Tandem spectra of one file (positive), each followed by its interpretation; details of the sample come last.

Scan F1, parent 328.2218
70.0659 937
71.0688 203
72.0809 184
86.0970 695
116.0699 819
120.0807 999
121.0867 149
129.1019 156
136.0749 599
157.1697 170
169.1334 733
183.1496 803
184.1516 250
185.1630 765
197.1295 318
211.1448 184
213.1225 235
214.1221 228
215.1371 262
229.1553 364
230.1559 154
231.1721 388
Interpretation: Likely formula C16H29N3O4 ([M+H]+, ion C16H30N3O4+). Confidence 0.97. RT 119 s.
Assigned peaks: 70.0659 = C4H8N+; 72.0809 = C4H10N+; 86.0970 = C5H12N+; 116.0699 = C5H10NO2+; 120.0807 = C8H10N+; 129.1019 = C6H13N2O+ (C10H17NO3 lost); 136.0749 = C8H10NO+ (C8H20N2O3 lost); 157.1697 = C9H21N2+ (C7H9NO4 lost); 169.1334 = C9H17N2O+ (C7H13NO3 lost); 183.1496 = C10H19N2O+ (C6H11NO3 lost); 213.1225 = C10H17N2O3+ (C6H13NO lost); 214.1221 = C14H16NO+ (C2H14N2O3 lost); 229.1553 = C11H21N2O3+ (C5H9NO lost); 231.1721 = C14H21N3+•

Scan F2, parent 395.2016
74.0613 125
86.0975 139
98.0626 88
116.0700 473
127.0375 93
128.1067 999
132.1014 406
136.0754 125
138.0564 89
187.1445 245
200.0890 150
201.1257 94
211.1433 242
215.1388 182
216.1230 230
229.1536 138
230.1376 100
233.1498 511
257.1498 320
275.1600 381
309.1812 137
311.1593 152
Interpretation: Composition C16H31N2O9+; not identified further. This ion alone may not settle the call. Confidence 0.91. RT 113 s.
Assigned peaks: 116.0700 = C5H10NO2+; 128.1067 = C7H14NO+; 132.1014 = C6H14NO2+; 136.0754 = C8H10NO+; 187.1445 = C9H19N2O2+; 211.1433 = C11H19N2O2+ (C5H12O7 lost); 215.1388 = C10H19N2O3+ (C6H12O6 lost); 216.1230 = C10H18NO4+ (C6H13NO5 lost); 229.1536 = C11H21N2O3+ (C5H10O6 lost); 230.1376 = C11H20NO4+ (C5H11NO5 lost); 233.1498 = C10H21N2O4+ (C6H10O5 lost); 257.1498 = C12H21N2O4+ (C4H10O5 lost); 275.1600 = C12H23N2O5+ (C4H8O4 lost); 311.1593 = C15H23N2O5+ (CH8O4 lost)

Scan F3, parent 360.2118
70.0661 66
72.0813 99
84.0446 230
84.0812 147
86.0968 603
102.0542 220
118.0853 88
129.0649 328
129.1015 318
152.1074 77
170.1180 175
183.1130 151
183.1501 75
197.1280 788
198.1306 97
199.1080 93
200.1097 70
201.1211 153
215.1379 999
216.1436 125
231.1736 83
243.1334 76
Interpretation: Likely formula C16H29N3O6 ([M+H]+, ion C16H30N3O6+). Confidence 0.96. RT 117 s.
Chance of each structure for C16H29N3O6 [M+H]+: Glu-Ile-Val, CCC(C)C(NC(=O)C(N)CCC(=O)O)C(=O)NC(C(=O)O)C(C)C: 12%; Glu-Leu-Val, CC(C)CC(NC(=O)C(N)CCC(=O)O)C(=O)NC(C(=O)O)C(C)C: 8%; other: 80%
Assigned peaks: 72.0813 = C4H10N+; 84.0446 = C4H6NO+; 84.0812 = C5H10N+; 86.0968 = C5H12N+; 102.0542 = C4H8NO2+; 118.0853 = C5H12NO2+; 129.0649 = C5H9N2O2+; 129.1015 = C6H13N2O+; 152.1074 = C9H14NO+; 170.1180 = C9H16NO2+ (C7H14N2O4 lost); 183.1130 = C9H15N2O2+ (C7H15NO4 lost); 197.1280 = C10H17N2O2+ (C6H13NO4 lost); 199.1080 = C9H15N2O3+ (C7H15NO3 lost); 215.1379 = C10H19N2O3+ (C6H11NO3 lost); 243.1334 = C11H19N2O4+ (C5H11NO2 lost)

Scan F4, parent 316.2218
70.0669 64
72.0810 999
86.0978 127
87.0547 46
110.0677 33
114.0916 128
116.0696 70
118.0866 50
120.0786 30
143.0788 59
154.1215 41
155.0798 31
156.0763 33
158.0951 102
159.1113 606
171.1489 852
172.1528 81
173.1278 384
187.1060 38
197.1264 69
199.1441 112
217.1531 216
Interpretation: Likely formula C15H29N3O4 ([M+H]+, ion C15H30N3O4+). Confidence 0.95. RT 113 s.
Chance of each structure for C15H29N3O4 [M+H]+: CC(C)C(N)C(=O)NC(C(=O)NC(C(=O)O)C(C)C)C(C)C: 23%; other: 77%
Assigned peaks: 72.0810 = C4H10N+; 87.0547 = C3H7N2O+; 114.0916 = C6H12NO+; 116.0696 = C5H10NO2+; 118.0866 = C5H12NO2+ (C10H18N2O2 lost); 154.1215 = C9H16NO+ (C6H14N2O3 lost); 171.1489 = C9H19N2O+ (C6H11NO3 lost); 173.1278 = C8H17N2O2+ (C7H13NO2 lost); 199.1441 = C10H19N2O2+ (C5H11NO2 lost)

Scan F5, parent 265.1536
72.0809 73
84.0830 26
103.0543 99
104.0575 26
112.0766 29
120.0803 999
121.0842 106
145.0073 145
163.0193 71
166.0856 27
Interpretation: Likely formula C14H20N2O3 ([M+H]+, ion C14H21N2O3+). Confidence 0.95. RT 114 s.
Assigned peaks: 72.0809 = C4H10N+ (C10H11NO3 lost); 103.0543 = C8H7+ (C6H14N2O3 lost); 120.0803 = C8H10N+ (C6H11NO3 lost)

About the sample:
MS platform: impact
Study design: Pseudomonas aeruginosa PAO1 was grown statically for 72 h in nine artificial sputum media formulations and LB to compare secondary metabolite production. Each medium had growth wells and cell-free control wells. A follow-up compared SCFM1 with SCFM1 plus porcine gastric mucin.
Sample metadata: time: 72 h; run type: medium control; medium: Cordwell artificial sputum medium; setting: static 24-well plate, 37 C
Study: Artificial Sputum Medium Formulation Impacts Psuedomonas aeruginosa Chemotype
